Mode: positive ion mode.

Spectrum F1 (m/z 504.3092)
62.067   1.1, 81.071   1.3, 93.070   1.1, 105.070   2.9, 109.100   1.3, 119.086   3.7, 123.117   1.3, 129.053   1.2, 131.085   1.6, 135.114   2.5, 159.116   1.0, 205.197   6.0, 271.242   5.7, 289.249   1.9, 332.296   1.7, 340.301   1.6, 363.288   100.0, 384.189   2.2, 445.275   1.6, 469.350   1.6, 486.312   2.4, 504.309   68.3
[M+H]+ of LPE 20:3, C25H46NO7P (rule-based lipid annotation). The chain is known only by its carbons and double bonds. It comes off at 1.7 min.
Annotated peaks: 271.242 C20H31+; 363.288 C23H39O3+; 504.309 precursor

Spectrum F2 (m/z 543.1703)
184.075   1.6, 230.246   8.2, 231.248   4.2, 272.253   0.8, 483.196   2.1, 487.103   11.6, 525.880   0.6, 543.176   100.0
Unknown. It comes off at 1.0 min.

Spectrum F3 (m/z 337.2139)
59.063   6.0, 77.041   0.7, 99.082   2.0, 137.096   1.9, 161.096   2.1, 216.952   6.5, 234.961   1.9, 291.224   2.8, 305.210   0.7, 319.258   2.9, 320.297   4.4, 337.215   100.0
No annotation. It comes off at 1.0 min.

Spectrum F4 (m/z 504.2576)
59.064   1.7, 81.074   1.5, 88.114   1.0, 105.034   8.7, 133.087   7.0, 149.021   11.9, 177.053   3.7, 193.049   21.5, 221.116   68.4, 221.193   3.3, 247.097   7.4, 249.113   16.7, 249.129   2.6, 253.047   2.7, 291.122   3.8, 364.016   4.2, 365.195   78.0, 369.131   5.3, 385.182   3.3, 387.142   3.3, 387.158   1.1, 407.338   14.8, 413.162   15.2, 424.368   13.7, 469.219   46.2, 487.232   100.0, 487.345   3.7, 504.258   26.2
No annotation. It comes off at 1.0 min.

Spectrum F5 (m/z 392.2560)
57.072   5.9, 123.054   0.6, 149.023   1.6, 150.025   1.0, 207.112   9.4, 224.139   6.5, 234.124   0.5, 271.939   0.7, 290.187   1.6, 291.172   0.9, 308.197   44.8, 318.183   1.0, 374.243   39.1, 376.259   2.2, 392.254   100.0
C21H34N3O4+; most likely C21H33N3O4 as [M+H]+. No structure assigned. It comes off at 0.9 min.
Annotated peaks: 207.112 C11H15N2O2+; 224.139 C11H18N3O2+; 308.197 C16H26N3O3+; 374.243 C21H32N3O3+; 392.254 precursor
Ranked candidates for C21H33N3O4 [M+H]+: CC(C)(C)C(=O)Nc1cc(NC(=O)C(C)(C)C)c(O)c(NC(=O)C(C)(C)C)c1 (in silico): 0.19; not listed: 0.81

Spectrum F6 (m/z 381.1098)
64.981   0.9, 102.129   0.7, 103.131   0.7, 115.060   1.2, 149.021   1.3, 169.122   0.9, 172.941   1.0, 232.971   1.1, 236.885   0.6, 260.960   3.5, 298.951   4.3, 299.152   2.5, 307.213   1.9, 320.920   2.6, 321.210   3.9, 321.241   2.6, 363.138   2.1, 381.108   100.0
Unknown. It comes off at 0.8 min.

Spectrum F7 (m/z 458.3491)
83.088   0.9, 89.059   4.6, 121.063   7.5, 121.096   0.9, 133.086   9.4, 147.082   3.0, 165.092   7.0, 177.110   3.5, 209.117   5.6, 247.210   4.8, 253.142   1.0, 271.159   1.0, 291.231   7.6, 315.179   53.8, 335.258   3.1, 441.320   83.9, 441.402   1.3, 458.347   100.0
C25H48NO6+; most likely C25H44O6 as [M+NH4]+. No structure assigned. Likely class: Benzene and substituted derivatives. It comes off at 1.5 min.
Annotated peaks: 165.092 C10H13O2+; 209.117 C12H17O3+; 315.179 C16H27O6+; 441.320 C25H45O6+; 458.347 precursor
Ranked candidates for C25H44O6 [M+NH4]+: CCCCCCC(C)(C)c1ccc(OCCOCCOCCOCCOCCO)cc1: 0.50; CCCCCCCCCc1ccc(OCCOCCOCCOCCOCCO)cc1: 0.06; CCC(C)CCC(CC)c1ccc(OCCOCCOCCOCCOCCO)cc1: 0.04; CCCCCC(C)(CC)c1ccc(OCCOCCOCCOCCOCCO)cc1: 0.04; not listed: 0.36

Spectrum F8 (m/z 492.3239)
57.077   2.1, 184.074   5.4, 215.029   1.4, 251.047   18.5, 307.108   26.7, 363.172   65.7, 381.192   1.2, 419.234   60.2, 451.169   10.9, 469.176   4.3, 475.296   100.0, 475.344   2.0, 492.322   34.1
C28H47NO4P+; most likely C28H43O4P as [M+NH4]+. No structure assigned. Likely class: Organic phosphoric acids and derivatives. It comes off at 1.6 min.
Annotated peaks: 184.074 C5H15NO4P+; 307.108 C16H20O4P+; 363.172 C20H28O4P+; 419.234 C24H36O4P+; 475.296 C28H44O4P+; 492.322 precursor
Ranked candidates for C28H43O4P [M+NH4]+: bis(2,4-ditert-butylphenyl) hydrogen phosphate, CC(C)(C)c1ccc(OP(=O)(O)Oc2ccc(C(C)(C)C)cc2C(C)(C)C)c(C(C)(C)C)c1: 0.51; not listed: 0.49

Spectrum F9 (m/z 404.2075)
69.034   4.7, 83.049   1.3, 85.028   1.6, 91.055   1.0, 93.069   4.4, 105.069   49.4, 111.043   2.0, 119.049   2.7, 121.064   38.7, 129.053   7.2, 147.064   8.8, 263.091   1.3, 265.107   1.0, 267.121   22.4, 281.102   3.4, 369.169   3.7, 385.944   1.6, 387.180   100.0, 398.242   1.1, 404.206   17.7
C22H30NO6+; most likely C22H26O6 as [M+NH4]+. No structure assigned. It comes off at 0.6 min.
Annotated peaks: 69.034 C4H5O+; 93.069 C7H9+; 105.069 C8H9+; 121.064 C8H9O+; 267.121 C14H19O5+; 387.180 C22H27O6+; 404.206 precursor
Ranked candidates for C22H26O6 [M+NH4]+: Cc1ccc(C2OC3COC(c4ccc(C)cc4)OC3C(C(O)CO)O2)cc1: 0.47; Cc1cccc(C2OC3COC(c4cccc(C)c4)OC3C(C(O)CO)O2)c1: 0.06; Cc1ccccc1C1OC2COC(c3ccccc3C)OC2C(C(O)CO)O1: 0.05; Cc1ccc(C2OCC(C3OC(c4ccc(C)cc4)OC3C(O)CO)O2)cc1: 0.04; not listed: 0.38

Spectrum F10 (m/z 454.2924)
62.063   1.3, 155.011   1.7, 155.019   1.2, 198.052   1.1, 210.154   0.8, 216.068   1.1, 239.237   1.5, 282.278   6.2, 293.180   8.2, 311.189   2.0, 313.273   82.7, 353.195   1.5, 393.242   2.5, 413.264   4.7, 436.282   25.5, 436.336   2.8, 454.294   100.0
lysophosphatidylethanolamine; LPE 16:0; C21H44NO7P; [M+H]+. It comes off at 1.7 min.
Annotated peaks: 282.278 C18H36NO+; 313.273 C19H37O3+; 413.264 C19H42O7P+; 436.282 C21H43NO6P+; 454.294 precursor

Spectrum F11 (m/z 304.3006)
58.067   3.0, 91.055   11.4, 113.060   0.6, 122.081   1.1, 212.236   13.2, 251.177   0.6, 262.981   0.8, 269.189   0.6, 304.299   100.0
[M]+ of C21H38N: Benzododecinium, CCCCCCCCCCCC[N+](C)(C)Cc1ccccc1, or an isomer much like it. Likely class: Benzene and substituted derivatives. It comes off at 0.9 min.
Annotated peaks: 91.055 C7H7+; 212.236 C14H30N+; 304.299 precursor
Ranked candidates for C21H38N [M]+: Benzododecinium, CCCCCCCCCCCC[N+](C)(C)Cc1ccccc1: 0.95; not listed: 0.05

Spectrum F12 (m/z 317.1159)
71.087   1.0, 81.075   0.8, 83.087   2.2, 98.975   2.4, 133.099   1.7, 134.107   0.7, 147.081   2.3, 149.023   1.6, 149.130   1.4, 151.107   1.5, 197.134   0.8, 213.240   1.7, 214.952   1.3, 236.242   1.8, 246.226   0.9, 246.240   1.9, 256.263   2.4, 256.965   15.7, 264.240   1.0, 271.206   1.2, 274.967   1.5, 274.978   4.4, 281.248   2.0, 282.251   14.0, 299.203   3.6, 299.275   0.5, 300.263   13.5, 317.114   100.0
Not annotated. It comes off at 1.0 min.

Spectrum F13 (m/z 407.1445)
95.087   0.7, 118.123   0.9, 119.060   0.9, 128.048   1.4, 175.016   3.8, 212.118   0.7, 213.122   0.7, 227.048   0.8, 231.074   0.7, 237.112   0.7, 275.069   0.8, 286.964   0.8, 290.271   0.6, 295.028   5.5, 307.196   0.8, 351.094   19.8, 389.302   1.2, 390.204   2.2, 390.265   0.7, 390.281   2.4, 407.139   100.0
Not annotated. It comes off at 0.9 min.

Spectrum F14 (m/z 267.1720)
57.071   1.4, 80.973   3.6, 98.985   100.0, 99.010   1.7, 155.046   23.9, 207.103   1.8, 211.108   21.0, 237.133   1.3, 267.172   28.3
Best structure, with high confidence: Tributyl phosphate, CCCCOP(=O)(OCCCC)OCCCC (C12H27O4P, [M+H]+). Likely class: Organic phosphoric acids and derivatives. It comes off at 1.1 min.
Annotated peaks: 98.985 H4O4P+; 155.046 C4H12O4P+; 211.108 C8H20O4P+ from *OP(=O)(OCCCC)OCCCC; 267.172 precursor
Ranked candidates for C12H27O4P [M+H]+: Tributyl phosphate, CCCCOP(=O)(OCCCC)OCCCC: 0.92; not listed: 0.08

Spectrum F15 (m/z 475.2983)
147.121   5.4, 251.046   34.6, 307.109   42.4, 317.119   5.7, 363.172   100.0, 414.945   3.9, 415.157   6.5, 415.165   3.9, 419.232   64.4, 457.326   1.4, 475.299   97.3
C28H44O4P+; most likely C28H43O4P as [M+H]+. No structure assigned. Likely class: Organic phosphoric acids and derivatives. It comes off at 1.6 min.
Annotated peaks: 251.046 C12H12O4P+; 307.109 C16H20O4P+; 363.172 C20H28O4P+; 419.232 C24H36O4P+; 475.299 precursor
Ranked candidates for C28H43O4P [M+H]+: bis(2,4-ditert-butylphenyl) hydrogen phosphate, CC(C)(C)c1ccc(OP(=O)(O)Oc2ccc(C(C)(C)C)cc2C(C)(C)C)c(C(C)(C)C)c1: 0.42; not listed: 0.58

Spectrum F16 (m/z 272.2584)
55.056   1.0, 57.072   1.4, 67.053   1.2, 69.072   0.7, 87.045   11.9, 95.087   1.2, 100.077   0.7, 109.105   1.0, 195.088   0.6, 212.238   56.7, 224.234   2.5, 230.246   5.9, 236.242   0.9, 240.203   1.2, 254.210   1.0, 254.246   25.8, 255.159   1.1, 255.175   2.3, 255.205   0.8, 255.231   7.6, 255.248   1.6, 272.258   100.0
C16H34NO2+; most likely C16H33NO2 as [M+H]+. No structure assigned. It comes off at 1.3 min.
Annotated peaks: 212.238 C14H30N+; 230.246 C14H32NO+; 254.246 C16H32NO+; 255.231 C16H31O2+; 272.258 precursor
Ranked candidates for C16H33NO2 [M+H]+: CCCCCCCCCCCCNCCOC(C)=O (in silico): 0.13; not listed: 0.87

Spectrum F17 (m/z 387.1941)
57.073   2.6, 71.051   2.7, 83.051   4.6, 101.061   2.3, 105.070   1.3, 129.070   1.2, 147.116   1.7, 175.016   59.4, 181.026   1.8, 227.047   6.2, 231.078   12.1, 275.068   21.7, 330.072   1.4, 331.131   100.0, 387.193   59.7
Not annotated. It comes off at 0.7 min.

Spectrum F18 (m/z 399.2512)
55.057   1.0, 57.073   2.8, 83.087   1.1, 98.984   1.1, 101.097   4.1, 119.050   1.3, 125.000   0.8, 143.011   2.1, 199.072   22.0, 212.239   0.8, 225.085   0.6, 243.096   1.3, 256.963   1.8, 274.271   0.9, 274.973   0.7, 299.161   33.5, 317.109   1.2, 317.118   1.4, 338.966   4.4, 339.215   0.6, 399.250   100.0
Tri(butoxyethyl)phosphate, C18H39O7P, [M+H]+, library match (level 2). SMILES CCCCOCCOP(=O)(OCCOCCCC)OCCOCCCC. (Organic phosphoric acids and derivatives). It comes off at 1.2 min.
Annotated peaks: 98.984 H4O4P+; 101.097 C6H13O+ from *CCOCCCC; 125.000 C2H6O4P+; 143.011 C2H8O5P+; 199.072 C6H16O5P+; 299.161 C12H28O6P+ from *OP(=O)(OCCOCCCC)OCCOCCCC; 399.250 precursor

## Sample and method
Method: QTOF positive mode
Run type: pooled QC
Dataset: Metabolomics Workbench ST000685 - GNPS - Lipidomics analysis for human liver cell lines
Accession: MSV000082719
